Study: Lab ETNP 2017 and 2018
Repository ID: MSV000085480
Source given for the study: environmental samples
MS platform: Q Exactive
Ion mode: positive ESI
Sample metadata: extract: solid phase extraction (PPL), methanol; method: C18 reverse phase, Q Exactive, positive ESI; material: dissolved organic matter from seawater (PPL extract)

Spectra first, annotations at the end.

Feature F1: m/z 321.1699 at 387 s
107.086 (17, C8H11+), 145.101 (22, C11H13+), 159.117 (18, C12H15+), 173.132 (18, C13H17+), 175.112 (24, C12H15O+), 215.144 (20, C15H19O+), 243.139 (24, C16H19O2+ (C2H6O3 lost)), 257.154 (43, C17H21O2+ (CH2O2 + H2O lost)), 261.148 (37, C16H21O3+ (C2H4O2 lost)), 275.164 (24, C17H23O3+ (CH2O2 lost)), 285.149 (39, C18H21O3+ (2 H2O lost)), 303.159 (63, C18H23O4+ (H2O lost)), 303.195 (19), 321.169 (100, C18H25O5+ precursor)
Feature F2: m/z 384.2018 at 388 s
159.117 (13, C12H15+), 211.147 (14, C16H19+), 257.154 (18, C17H21O2+), 285.149 (18, C18H21O3+ (CH9NO4 lost)), 289.143 (15, C17H21O4+ (C2H9NO3 lost)), 303.159 (49, C18H23O4+ (CH7NO3 lost)), 307.153 (16, C17H23O5+ (C2H7NO2 lost)), 313.144 (17, C19H21O4+ (H9NO3 lost)), 321.169 (41, C18H25O5+ (CH5NO2 lost)), 331.154 (55, C19H23O5+ (2 H2O + NH3 lost)), 331.190 (19), 349.165 (100, C19H25O6+ (H2O + NH3 lost)), 349.202 (20), 367.175 (74, C19H27O7+ (NH3 lost))
Feature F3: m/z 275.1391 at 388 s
110.097 (3), 176.143 (6, C12H18N+ (C3HNO3 lost)), 204.138 (24, C13H18NO+ (C2HNO2 lost)), 247.144 (100, C14H19N2O2+ (CO lost)), 257.152 (3), 275.140 (62, C15H19N2O3+ precursor)
Feature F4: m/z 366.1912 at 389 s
243.138 (12, C16H19O2+), 257.153 (18, C17H21O2+), 285.148 (33, C18H21O3+ (CH7NO3 lost)), 287.164 (13, C18H23O3+ (CH5NO3 lost)), 289.144 (14, C17H21O4+ (C2H7NO2 lost)), 303.159 (49, C18H23O4+ (CH5NO2 lost)), 313.143 (27, C19H21O4+ (2 H2O + NH3 lost)), 313.180 (15), 331.154 (81, C19H23O5+ (H2O + NH3 lost)), 331.191 (24), 348.187 (16), 349.165 (100, C19H25O6+ (NH3 lost)), 349.202 (16), 366.193 (37, C19H28NO6+ precursor)
Feature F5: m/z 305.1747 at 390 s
157.101 (21, C12H13+), 159.117 (23, C12H15+), 161.096 (18, C11H13O+), 199.112 (19, C14H15O+), 201.128 (19, C14H17O+), 205.123 (19, C13H17O2+), 241.159 (24, C17H21O+ (CH2O2 + H2O lost)), 243.138 (25, C16H19O2+ (C2H6O2 lost)), 245.154 (19, C16H21O2+ (C2H4O2 lost)), 259.169 (36, C17H23O2+ (CH2O2 lost)), 269.153 (24, C18H21O2+ (2 H2O lost)), 287.128 (21), 287.164 (86, C18H23O3+ (H2O lost)), 305.175 (100, C18H25O4+ precursor)

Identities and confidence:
F1 (321.1699): The ion is C18H25O5+. Estimated probability 1.00.
F2 (384.2018): Likely formula C19H26O7 ([M+NH4]+, ion C19H30NO7+). Estimated probability 0.95.
F3 (275.1391): Likely formula C15H18N2O3 ([M+H]+, ion C15H19N2O3+).
F4 (366.1912): Likely formula C19H24O6 ([M+NH4]+, ion C19H28NO6+).
F5 (305.1747): The ion is C18H25O4+.
